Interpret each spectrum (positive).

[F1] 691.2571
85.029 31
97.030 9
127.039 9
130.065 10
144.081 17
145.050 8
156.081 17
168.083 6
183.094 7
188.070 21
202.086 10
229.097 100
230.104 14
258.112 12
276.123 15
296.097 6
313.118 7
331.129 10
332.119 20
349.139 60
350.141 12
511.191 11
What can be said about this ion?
Ion C29H43N2O17+, likely [M+H]+ of C29H42N2O17; structure open. (p = 0.91). RT 54 s.
Peak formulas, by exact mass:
- 85.029 C4H5O2+
- 127.039 C6H7O3+
- 130.065 C9H8N+
- 144.081 C10H10N+
- 145.050 C6H9O4+
- 156.081 C11H10N+
- 188.070 C11H10NO2+
- 202.086 C12H12NO2+
- 229.097 C13H13N2O2+
- 230.104 C13H14N2O2+•
- 258.112 C15H16NO3+
- 276.123 C15H18NO4+
- 296.097 C10H18NO9+
- 313.118 C17H17N2O4+
- 331.129 C17H19N2O5+
- 332.119 C10H22NO11+
- 349.139 C17H21N2O6+
- 511.191 C23H31N2O11+

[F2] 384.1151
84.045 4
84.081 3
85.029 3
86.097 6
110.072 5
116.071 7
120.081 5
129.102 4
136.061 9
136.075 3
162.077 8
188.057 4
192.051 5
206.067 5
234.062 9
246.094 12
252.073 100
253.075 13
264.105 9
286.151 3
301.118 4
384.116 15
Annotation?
C14H17N5O8, [M+H]+: S-N6-succinyladenosine or an isomer (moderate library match). O=C(O)CC(Nc1ncnc2c1ncn2C1OC(CO)C(O)C1O)C(=O)O. (Nucleosides, nucleotides, and analogues > Purine nucleosides). RT 41 s.
Peak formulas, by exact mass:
- 85.029 C4H5O2+
- 162.077 C7H8N5+
- 188.057 C8H6N5O+
- 252.073 C9H10N5O4+
- 384.116 C14H18N5O8+ (precursor)

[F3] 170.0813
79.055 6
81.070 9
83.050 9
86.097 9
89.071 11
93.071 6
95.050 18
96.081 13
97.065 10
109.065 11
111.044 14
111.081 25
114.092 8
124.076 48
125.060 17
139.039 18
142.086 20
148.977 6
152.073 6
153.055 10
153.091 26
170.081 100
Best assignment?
Composition C8H12NO3+; not identified further. (p = 0.99). RT 43 s.
Peak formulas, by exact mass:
- 79.055 C6H7+
- 81.070 C6H9+
- 83.050 C5H7O+
- 86.097 C5H12N+
- 95.050 C6H7O+
- 96.081 C6H10N+
- 97.065 C6H9O+
- 109.065 C7H9O+
- 111.044 C6H7O2+
- 111.081 C7H11O+
- 114.092 C6H12NO+
- 124.076 C7H10NO+
- 125.060 C7H9O2+
- 139.039 C7H7O3+
- 142.086 C7H12NO2+
- 153.055 C8H9O3+
- 170.081 C8H12NO3+ (precursor)

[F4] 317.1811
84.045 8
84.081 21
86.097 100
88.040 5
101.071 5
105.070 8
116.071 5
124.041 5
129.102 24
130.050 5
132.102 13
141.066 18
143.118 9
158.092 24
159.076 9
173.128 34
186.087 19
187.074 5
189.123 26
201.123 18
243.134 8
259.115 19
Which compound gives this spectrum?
Ion C13H25N4O5+, likely [M+H]+ of C13H24N4O5; structure open. (p = 0.96). RT 50 s.
Peak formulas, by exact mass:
- 84.045 C4H6NO+
- 84.081 C5H10N+
- 86.097 C5H12N+
- 88.040 C3H6NO2+
- 101.071 C4H9N2O+
- 105.070 C8H9+
- 116.071 C5H10NO2+
- 129.102 C6H13N2O+
- 130.050 C5H8NO3+
- 132.102 C6H14NO2+
- 141.066 C6H9N2O2+
- 143.118 C7H15N2O+
- 158.092 C6H12N3O2+
- 159.076 C6H11N2O3+
- 173.128 C8H17N2O2+
- 186.087 C7H12N3O3+
- 189.123 C8H17N2O3+
- 201.123 C9H17N2O3+
- 243.134 C11H19N2O4+
- 259.115 C10H17N3O5+•
Structure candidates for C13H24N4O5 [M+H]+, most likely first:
- Gln-Gly-Leu, CC(C)CC(NC(=O)CNC(=O)C(N)CCC(N)=O)C(=O)O 0.05
- Gln-Gly-Ile, CCC(C)C(NC(=O)CNC(=O)C(N)CCC(N)=O)C(=O)O 0.05
- other 0.90

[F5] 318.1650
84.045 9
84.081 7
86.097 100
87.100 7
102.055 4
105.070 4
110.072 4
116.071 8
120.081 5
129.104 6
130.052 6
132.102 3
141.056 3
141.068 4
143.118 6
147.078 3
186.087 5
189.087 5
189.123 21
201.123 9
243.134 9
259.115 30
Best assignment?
Ion C13H24N3O6+, likely [M+H]+ of C13H23N3O6; structure open. (p = 0.97). RT 46 s.
Peak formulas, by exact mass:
- 84.045 C4H6NO+
- 84.081 C5H10N+
- 86.097 C5H12N+
- 105.070 C8H9+
- 116.071 C5H10NO2+
- 120.081 C8H10N+
- 143.118 C7H15N2O+
- 186.087 C7H12N3O3+
- 189.087 C7H13N2O4+
- 189.123 C8H17N2O3+
- 201.123 C9H17N2O3+
- 243.134 C11H19N2O4+
Structure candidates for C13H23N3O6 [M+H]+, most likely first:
- gamma-Glu-Leu-Gly, CC(C)CC(NC(=O)CCC(N)C(=O)O)C(=O)NCC(=O)O 0.21
- Leu-Gly-Glu, CC(C)CC(N)C(=O)NCC(=O)NC(CCC(=O)O)C(=O)O 0.03
- other 0.76

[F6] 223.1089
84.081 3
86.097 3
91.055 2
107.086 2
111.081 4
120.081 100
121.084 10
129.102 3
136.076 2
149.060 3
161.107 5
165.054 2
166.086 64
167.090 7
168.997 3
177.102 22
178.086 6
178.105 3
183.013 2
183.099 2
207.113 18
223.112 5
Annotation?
Formula C11H14N2O3, ion [M+H]+. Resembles Glycyl-L-phenylalanine (c1cccc(CC(NC(=O)CN)C(=O)O)c1) but not peak for peak; possibly an isomer. Compound class: Organic acids and derivatives / Carboxylic acids and derivatives. RT 60 s.
Peak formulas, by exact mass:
- 120.081 C8H10N+
- 149.060 C9H9O2+
- 165.054 C9H9O3+
- 166.086 C9H12NO2+
- 177.102 C10H13N2O+

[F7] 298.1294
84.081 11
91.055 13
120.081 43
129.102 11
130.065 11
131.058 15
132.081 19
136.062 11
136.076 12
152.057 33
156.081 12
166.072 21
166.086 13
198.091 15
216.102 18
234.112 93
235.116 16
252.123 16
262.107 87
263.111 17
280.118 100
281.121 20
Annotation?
Ion C14H20NO6+, likely [M+H]+ of C14H19NO6; structure open. Class: Carboxylic acids and derivatives. (p = 0.95). RT 38 s.
Peak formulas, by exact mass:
- 84.081 C5H10N+
- 91.055 C7H7+
- 120.081 C8H10N+
- 130.065 C9H8N+
- 132.081 C9H10N+
- 136.076 C8H10NO+
- 156.081 C11H10N+
- 166.072 C5H12NO5+
- 166.086 C9H12NO2+
- 198.091 C13H12NO+
- 216.102 C13H14NO2+
- 234.112 C13H16NO3+
- 252.123 C13H18NO4+
- 262.107 C14H16NO4+
- 280.118 C14H18NO5+
Structure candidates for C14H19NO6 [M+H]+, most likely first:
- O=C(O)C(Cc1ccccc1)NCC1(O)OCC(O)C1O 0.24
- O=C(O)C(Cc1ccccc1)NCC(=O)C(O)C(O)CO 0.19
- other 0.57

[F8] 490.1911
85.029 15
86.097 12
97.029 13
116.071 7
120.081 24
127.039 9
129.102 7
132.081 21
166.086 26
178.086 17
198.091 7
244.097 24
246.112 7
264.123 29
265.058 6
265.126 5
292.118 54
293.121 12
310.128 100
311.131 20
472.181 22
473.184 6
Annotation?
Ion C21H32NO12+, likely [M+H]+ of C21H31NO12; structure open. (p = 0.97). RT 39 s.
Peak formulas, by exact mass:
- 85.029 C4H5O2+
- 86.097 C5H12N+
- 97.029 C5H5O2+
- 116.071 C5H10NO2+
- 120.081 C8H10N+
- 127.039 C6H7O3+
- 132.081 C9H10N+
- 166.086 C9H12NO2+
- 178.086 C10H12NO2+
- 198.091 C13H12NO+
- 244.097 C14H14NO3+
- 246.112 C14H16NO3+
- 264.123 C14H18NO4+
- 292.118 C15H18NO5+
- 310.128 C15H20NO6+
- 472.181 C21H30NO11+
Structure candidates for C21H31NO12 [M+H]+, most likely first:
- O=C(O)C(Cc1ccccc1)NCC1(O)OCC(O)C(OC2OC(CO)C(O)C(O)C2O)C1O 0.19
- O=C(O)C(Cc1ccccc1)NCC1(O)OC(CO)C(OC2OC(CO)C(O)C(O)C2O)C1O (in silico) 0.05
- other 0.76

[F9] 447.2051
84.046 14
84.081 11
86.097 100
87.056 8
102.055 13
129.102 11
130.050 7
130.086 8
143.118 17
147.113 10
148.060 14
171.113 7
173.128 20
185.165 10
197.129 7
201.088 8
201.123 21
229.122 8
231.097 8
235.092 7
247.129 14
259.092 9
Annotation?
Ion C18H31N4O9+, likely [M+H]+ of C18H30N4O9; structure open. (p = 0.95). RT 47 s.
Peak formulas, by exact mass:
- 84.081 C5H10N+
- 86.097 C5H12N+
- 87.056 C3H7N2O+
- 102.055 C4H8NO2+
- 129.102 C6H13N2O+
- 130.050 C5H8NO3+
- 130.086 C6H12NO2+
- 143.118 C7H15N2O+
- 147.113 C6H15N2O2+
- 148.060 C5H10NO4+
- 171.113 C8H15N2O2+
- 173.128 C8H17N2O2+
- 185.165 C10H21N2O+
- 197.129 C10H17N2O2+
- 201.088 C8H13N2O4+
- 201.123 C9H17N2O3+
- 229.122 C15H17O2+
- 231.097 C9H15N2O5+
- 235.092 C8H15N2O6+
- 247.129 C10H19N2O5+
- 259.092 C10H15N2O6+

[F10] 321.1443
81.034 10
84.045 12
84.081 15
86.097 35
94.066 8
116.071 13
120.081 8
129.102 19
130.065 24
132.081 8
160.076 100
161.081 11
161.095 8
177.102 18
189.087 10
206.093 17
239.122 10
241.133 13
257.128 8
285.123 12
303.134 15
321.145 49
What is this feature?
Ion C16H21N2O5+, likely [M+H]+ of C16H20N2O5; structure open. (p = 0.95). RT 53 s.
Peak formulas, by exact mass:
- 81.034 C5H5O+
- 84.045 C4H6NO+
- 84.081 C5H10N+
- 86.097 C5H12N+
- 94.066 C6H8N+
- 116.071 C5H10NO2+
- 120.081 C8H10N+
- 129.102 C6H13N2O+
- 130.065 C9H8N+
- 132.081 C9H10N+
- 160.076 C10H10NO+
- 177.102 C10H13N2O+
- 189.087 C7H13N2O4+
- 241.133 C15H17N2O+
- 257.128 C15H17N2O2+
- 285.123 C16H17N2O3+
- 303.134 C16H19N2O4+
- 321.145 C16H21N2O5+ (precursor)

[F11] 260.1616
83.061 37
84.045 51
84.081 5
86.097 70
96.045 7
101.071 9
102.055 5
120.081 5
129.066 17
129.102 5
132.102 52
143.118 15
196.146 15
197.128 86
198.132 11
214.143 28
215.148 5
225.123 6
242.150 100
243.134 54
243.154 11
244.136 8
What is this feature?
Ion C11H22N3O4+, likely [M+H]+ of C11H21N3O4; structure open. Class: Carboxylic acids and derivatives. (p = 0.98). RT 38 s.
Peak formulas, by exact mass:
- 83.061 C4H7N2+
- 84.045 C4H6NO+
- 84.081 C5H10N+
- 86.097 C5H12N+
- 96.045 C5H6NO+
- 101.071 C4H9N2O+
- 102.055 C4H8NO2+
- 120.081 C8H10N+
- 129.066 C5H9N2O2+
- 129.102 C6H13N2O+
- 132.102 C6H14NO2+
- 143.118 C7H15N2O+
- 197.128 C10H17N2O2+
- 225.123 C11H17N2O3+
- 242.150 C11H20N3O3+
- 243.134 C11H19N2O4+
Structure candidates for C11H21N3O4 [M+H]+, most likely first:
- Gln-Ile, CCC(C)C(NC(=O)C(N)CCC(N)=O)C(=O)O 0.10
- Gln-Leu, CC(C)CC(NC(=O)C(N)CCC(N)=O)C(=O)O 0.06
- other 0.84

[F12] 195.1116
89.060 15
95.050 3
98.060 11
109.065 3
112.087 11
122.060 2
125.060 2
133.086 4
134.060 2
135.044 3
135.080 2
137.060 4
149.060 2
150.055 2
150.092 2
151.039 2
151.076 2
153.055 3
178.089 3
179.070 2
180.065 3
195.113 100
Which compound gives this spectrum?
Composition C10H15N2O2+; not identified further. (p = 0.90). RT 52 s.
Peak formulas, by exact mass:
- 95.050 C6H7O+
- 98.060 C5H8NO+
- 109.065 C7H9O+
- 122.060 C7H8NO+
- 125.060 C7H9O2+
- 134.060 C8H8NO+
- 135.044 C8H7O2+
- 135.080 C9H11O+
- 137.060 C8H9O2+
- 149.060 C9H9O2+
- 150.055 C8H8NO2+
- 150.092 C9H12NO+
- 151.076 C9H11O2+
- 195.113 C10H15N2O2+ (precursor)

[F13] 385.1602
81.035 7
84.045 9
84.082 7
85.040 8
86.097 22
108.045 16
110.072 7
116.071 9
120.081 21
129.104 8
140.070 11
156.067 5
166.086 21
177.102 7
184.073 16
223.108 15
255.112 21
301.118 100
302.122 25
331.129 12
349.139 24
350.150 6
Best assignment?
Ion C17H25N2O8+, likely [M+H]+ of C17H24N2O8; structure open. Class: Carboxylic acids and derivatives. (p = 0.91). RT 56 s.
Peak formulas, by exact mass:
- 84.045 C4H6NO+
- 85.040 C3H5N2O+
- 86.097 C5H12N+
- 108.045 C6H6NO+
- 116.071 C5H10NO2+
- 120.081 C8H10N+
- 140.070 C7H10NO2+
- 166.086 C9H12NO2+
- 177.102 C10H13N2O+
- 184.073 C9H12O4+•
- 223.108 C11H15N2O3+
- 255.112 C15H15N2O2+
- 301.118 C16H17N2O4+
- 331.129 C17H19N2O5+
- 349.139 C17H21N2O6+
Structure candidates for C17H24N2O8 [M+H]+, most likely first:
- O=C(CNCC(=O)C(O)C(O)C(O)CO)NC(Cc1ccccc1)C(=O)O (in silico) 0.09
- O=C(CNCC1(O)OC(CO)C(O)C1O)NC(Cc1ccccc1)C(=O)O (in silico) 0.06
- other 0.85

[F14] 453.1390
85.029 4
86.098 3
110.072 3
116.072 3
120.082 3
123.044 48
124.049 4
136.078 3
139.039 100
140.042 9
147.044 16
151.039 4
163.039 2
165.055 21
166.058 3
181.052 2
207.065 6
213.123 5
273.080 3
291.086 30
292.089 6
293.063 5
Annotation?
Ion C21H25O11+, likely [M+H]+ of C21H24O11; structure open. Class: Flavonoids. (p = 0.99). RT 55 s.
Peak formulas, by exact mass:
- 123.044 C7H7O2+
- 139.039 C7H7O3+
- 147.044 C9H7O2+
- 165.055 C9H9O3+
- 207.065 C11H11O4+
- 291.086 C15H15O6+
Structure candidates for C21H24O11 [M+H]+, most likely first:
- Catechin 7-O-glucopyranoside, OCC1OC(Oc2cc(O)c3c(c2)OC(c2ccc(O)c(O)c2)C(O)C3)C(O)C(O)C1O 0.50
- Catechin-5-O-glucoside, OCC1OC(Oc2cc(O)cc3c2CC(O)C(c2ccc(O)c(O)c2)O3)C(O)C(O)C1O 0.17
- Catechin 4'-O-glucopyranoside, OCC1OC(Oc2ccc(C3Oc4cc(O)cc(O)c4CC3O)cc2O)C(O)C(O)C1O 0.07
- Catechin 3'-glucoside, OCC1OC(Oc2cc(C3Oc4cc(O)cc(O)c4CC3O)ccc2O)C(O)C(O)C1O 0.05
- other 0.21

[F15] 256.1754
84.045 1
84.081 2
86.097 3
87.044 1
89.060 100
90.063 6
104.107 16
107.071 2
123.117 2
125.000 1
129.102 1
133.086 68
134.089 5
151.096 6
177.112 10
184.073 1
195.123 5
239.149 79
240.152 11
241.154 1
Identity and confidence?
pentaethylene glycol, OCCOCCOCCOCCOCCO; C10H22O6, [M+NH4]+. No standard was run. Class: Organooxygen compounds. (p = 0.90). RT 61 s.
Peak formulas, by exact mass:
- 89.060 C4H9O2+ (*CCOCCO)
- 151.096 C6H15O4+ (*OCCOCCOCCO)
- 177.112 C8H17O4+ (*CCOCCOCCOCCO)
- 195.123 C8H19O5+ (*OCCOCCOCCOCCO)
- 239.149 C10H23O6+
Structure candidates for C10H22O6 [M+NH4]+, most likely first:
- pentaethylene glycol, OCCOCCOCCOCCOCCO 0.90
- other 0.10

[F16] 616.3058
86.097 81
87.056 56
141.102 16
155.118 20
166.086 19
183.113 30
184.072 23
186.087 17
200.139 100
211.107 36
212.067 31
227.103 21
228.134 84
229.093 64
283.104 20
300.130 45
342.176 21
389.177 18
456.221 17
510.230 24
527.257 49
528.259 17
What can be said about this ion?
Ion C24H42N9O10+, likely [M+H]+ of C24H41N9O10; structure open. Class: Polypeptides. (p = 0.99). RT 38 s.
Peak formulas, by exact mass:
- 86.097 C5H12N+
- 87.056 C3H7N2O+
- 141.102 C7H13N2O+
- 155.118 C8H15N2O+
- 166.086 C9H12NO2+
- 183.113 C9H15N2O2+
- 184.072 C7H10N3O3+
- 186.087 C7H12N3O3+
- 200.139 C9H18N3O2+
- 211.107 C10H15N2O3+
- 212.067 C8H10N3O4+
- 227.103 C10H15N2O4+
- 228.134 C10H18N3O3+
- 389.177 C14H25N6O7+
- 510.230 C21H32N7O8+
- 527.257 C21H35N8O8+

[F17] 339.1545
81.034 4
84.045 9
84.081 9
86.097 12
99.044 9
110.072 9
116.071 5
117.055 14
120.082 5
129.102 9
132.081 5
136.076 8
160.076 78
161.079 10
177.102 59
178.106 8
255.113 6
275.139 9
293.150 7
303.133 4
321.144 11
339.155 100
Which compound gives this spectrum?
Ion C16H23N2O6+, likely [M+H]+ of C16H22N2O6; structure open. (p = 0.95). RT 45 s.
Peak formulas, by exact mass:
- 81.034 C5H5O+
- 84.045 C4H6NO+
- 84.081 C5H10N+
- 86.097 C5H12N+
- 99.044 C5H7O2+
- 116.071 C5H10NO2+
- 117.055 C5H9O3+
- 129.102 C6H13N2O+
- 132.081 C9H10N+
- 136.076 C8H10NO+
- 160.076 C10H10NO+
- 177.102 C10H13N2O+
- 255.113 C15H15N2O2+
- 275.139 C15H19N2O3+
- 293.150 C15H21N2O4+
- 303.133 C16H19N2O4+
- 321.144 C16H21N2O5+
- 339.155 C16H23N2O6+ (precursor)

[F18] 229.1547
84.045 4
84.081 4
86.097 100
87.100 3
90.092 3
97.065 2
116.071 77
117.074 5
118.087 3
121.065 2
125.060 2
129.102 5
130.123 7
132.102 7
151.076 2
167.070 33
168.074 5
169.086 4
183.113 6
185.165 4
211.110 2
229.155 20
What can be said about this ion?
Ion C11H21N2O3+, likely [M+H]+ of C11H20N2O3; structure open. Class: Carboxylic acids and derivatives. (p = 0.93). RT 52 s.
Peak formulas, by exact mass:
- 84.045 C4H6NO+
- 84.081 C5H10N+
- 86.097 C5H12N+
- 116.071 C5H10NO2+
- 129.102 C6H13N2O+
- 130.123 C7H16NO+
- 132.102 C6H14NO2+
- 183.113 C9H15N2O2+
- 229.155 C11H21N2O3+ (precursor)
Structure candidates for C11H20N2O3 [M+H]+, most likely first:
- Leucylproline, CC(C)CC(N)C(=O)N1CCCC1C(=O)O 0.09
- H-Ile-Pro-OH, CCC(C)C(N)C(=O)N1CCCC1C(=O)O 0.03
- other 0.88

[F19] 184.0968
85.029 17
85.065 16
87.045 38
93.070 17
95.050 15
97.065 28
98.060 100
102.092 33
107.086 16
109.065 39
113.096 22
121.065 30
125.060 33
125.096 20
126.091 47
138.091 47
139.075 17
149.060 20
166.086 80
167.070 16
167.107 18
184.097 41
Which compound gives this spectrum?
Composition C9H14NO3+; not identified further. (p = 0.99). RT 47 s.
Peak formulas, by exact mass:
- 85.029 C4H5O2+
- 85.065 C5H9O+
- 87.045 C4H7O2+
- 93.070 C7H9+
- 95.050 C6H7O+
- 97.065 C6H9O+
- 98.060 C5H8NO+
- 102.092 C5H12NO+
- 107.086 C8H11+
- 109.065 C7H9O+
- 113.096 C7H13O+
- 121.065 C8H9O+
- 125.060 C7H9O2+
- 125.096 C8H13O+
- 126.091 C7H12NO+
- 138.091 C8H12NO+
- 139.075 C8H11O2+
- 149.060 C9H9O2+
- 166.086 C9H12NO2+
- 167.070 C9H11O3+
- 184.097 C9H14NO3+ (precursor)

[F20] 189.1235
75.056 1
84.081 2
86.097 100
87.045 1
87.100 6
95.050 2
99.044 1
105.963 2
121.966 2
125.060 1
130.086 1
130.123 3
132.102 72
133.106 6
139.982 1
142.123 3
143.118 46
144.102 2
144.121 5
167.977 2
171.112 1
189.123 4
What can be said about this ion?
Ion C8H17N2O3+, likely [M+H]+ of C8H16N2O3; structure open. Class: Carboxylic acids and derivatives. (p = 0.96). RT 41 s.
Peak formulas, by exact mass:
- 86.097 C5H12N+
- 132.102 C6H14NO2+
- 143.118 C7H15N2O+
- 189.123 C8H17N2O3+ (precursor)
Structure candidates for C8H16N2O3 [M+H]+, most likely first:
- Gly-Ile, CCC(C)C(NC(=O)CN)C(=O)O 0.15
- Gly-Leu, CC(C)CC(NC(=O)CN)C(=O)O 0.12
- other 0.73

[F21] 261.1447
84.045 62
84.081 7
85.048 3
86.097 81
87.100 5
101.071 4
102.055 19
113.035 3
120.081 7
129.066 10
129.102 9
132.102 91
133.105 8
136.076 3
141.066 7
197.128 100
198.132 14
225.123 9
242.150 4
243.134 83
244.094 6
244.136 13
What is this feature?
Ion C11H21N2O5+, likely [M+H]+ of C11H20N2O5; structure open. Class: Carboxylic acids and derivatives. (p = 0.97). RT 44 s.
Peak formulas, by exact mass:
- 84.045 C4H6NO+
- 84.081 C5H10N+
- 86.097 C5H12N+
- 101.071 C4H9N2O+
- 102.055 C4H8NO2+
- 120.081 C8H10N+
- 129.066 C5H9N2O2+
- 129.102 C6H13N2O+
- 132.102 C6H14NO2+
- 141.066 C6H9N2O2+
- 197.128 C10H17N2O2+
- 225.123 C11H17N2O3+
- 243.134 C11H19N2O4+
Structure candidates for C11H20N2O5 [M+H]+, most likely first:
- glutamylisoleucine, CCC(C)C(NC(=O)C(N)CCC(=O)O)C(=O)O 0.43
- Glu-Leu, CC(C)CC(NC(=O)C(N)CCC(=O)O)C(=O)O 0.03
- gamma-Glu-Ile, CCC(C)C(NC(=O)CCC(N)C(=O)O)C(=O)O 0.03
- other 0.51

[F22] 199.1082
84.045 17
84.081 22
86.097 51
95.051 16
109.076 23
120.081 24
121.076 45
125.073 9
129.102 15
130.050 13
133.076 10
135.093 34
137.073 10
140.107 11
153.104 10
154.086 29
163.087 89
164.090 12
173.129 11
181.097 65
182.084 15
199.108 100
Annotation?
Ion C9H15N2O3+, likely [M+H]+ of C9H14N2O3; structure open. (p = 0.92). RT 35 s.
Peak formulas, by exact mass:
- 84.045 C4H6NO+
- 84.081 C5H10N+
- 86.097 C5H12N+
- 109.076 C6H9N2+
- 120.081 C8H10N+
- 121.076 C7H9N2+
- 129.102 C6H13N2O+
- 130.050 C5H8NO3+
- 140.107 C8H14NO+
- 154.086 C8H12NO2+
- 163.087 C9H11N2O+
- 181.097 C9H13N2O2+
- 199.108 C9H15N2O3+ (precursor)
Structure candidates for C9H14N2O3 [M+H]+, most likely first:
- 2-Methyl-3-(2',3',4'-trihydroxybutyl)pyrazine, Cc1nccnc1CC(O)C(O)CO 0.36
- 4-(6-methylpyrazin-2-yl)butane-1,2,3-triol, Cc1cncc(CC(O)C(O)CO)n1 0.13
- other 0.51

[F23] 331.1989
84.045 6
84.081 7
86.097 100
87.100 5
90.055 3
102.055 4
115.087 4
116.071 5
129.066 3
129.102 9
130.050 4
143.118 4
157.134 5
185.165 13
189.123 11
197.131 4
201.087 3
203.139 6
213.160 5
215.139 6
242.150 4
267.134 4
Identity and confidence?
Ion C14H27N4O5+, likely [M+H]+ of C14H26N4O5; structure open. (p = 0.93). RT 43 s.
Peak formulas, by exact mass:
- 84.045 C4H6NO+
- 84.081 C5H10N+
- 86.097 C5H12N+
- 116.071 C5H10NO2+
- 129.102 C6H13N2O+
- 130.050 C5H8NO3+
- 143.118 C7H15N2O+
- 157.134 C8H17N2O+
- 185.165 C10H21N2O+
- 189.123 C8H17N2O3+
- 203.139 C9H19N2O3+
- 213.160 C11H21N2O2+
- 215.139 C10H19N2O3+
- 242.150 C11H20N3O3+
- 267.134 C13H19N2O4+

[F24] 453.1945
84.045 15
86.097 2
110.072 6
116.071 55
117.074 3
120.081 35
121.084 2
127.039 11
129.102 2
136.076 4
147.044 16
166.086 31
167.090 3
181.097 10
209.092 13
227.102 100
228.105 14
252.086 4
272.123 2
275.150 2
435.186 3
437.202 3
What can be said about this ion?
Composition C20H29N4O8+; not identified further. (p = 0.93). RT 36 s.
Peak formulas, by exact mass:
- 84.045 C4H6NO+
- 110.072 C5H8N3+
- 116.071 C5H10NO2+
- 120.081 C8H10N+
- 127.039 C6H7O3+
- 147.044 C9H7O2+
- 166.086 C9H12NO2+
- 181.097 C9H13N2O2+
- 209.092 C10H13N2O3+
- 227.102 C10H15N2O4+
- 252.086 C12H14NO5+

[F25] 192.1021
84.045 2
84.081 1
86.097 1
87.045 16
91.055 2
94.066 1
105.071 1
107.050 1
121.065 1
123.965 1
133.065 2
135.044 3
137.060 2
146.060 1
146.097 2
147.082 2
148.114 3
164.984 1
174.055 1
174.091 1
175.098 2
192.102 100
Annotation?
Composition C11H14NO2+; not identified further. (p = 0.97). RT 46 s.
Peak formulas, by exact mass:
- 84.045 C4H6NO+
- 84.081 C5H10N+
- 87.045 C4H7O2+
- 91.055 C7H7+
- 94.066 C6H8N+
- 107.050 C7H7O+
- 121.065 C8H9O+
- 133.065 C9H9O+
- 135.044 C8H7O2+
- 137.060 C8H9O2+
- 146.060 C9H8NO+
- 146.097 C10H12N+
- 174.091 C11H12NO+
- 192.102 C11H14NO2+ (precursor)

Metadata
Source given for the study: environmental samples
Instrument: Q-Exactive
Preparation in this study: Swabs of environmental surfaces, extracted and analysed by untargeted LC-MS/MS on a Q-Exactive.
Setting: human habitat
Material: environmental swab
Project: MS Human Habitat Group 2
MassIVE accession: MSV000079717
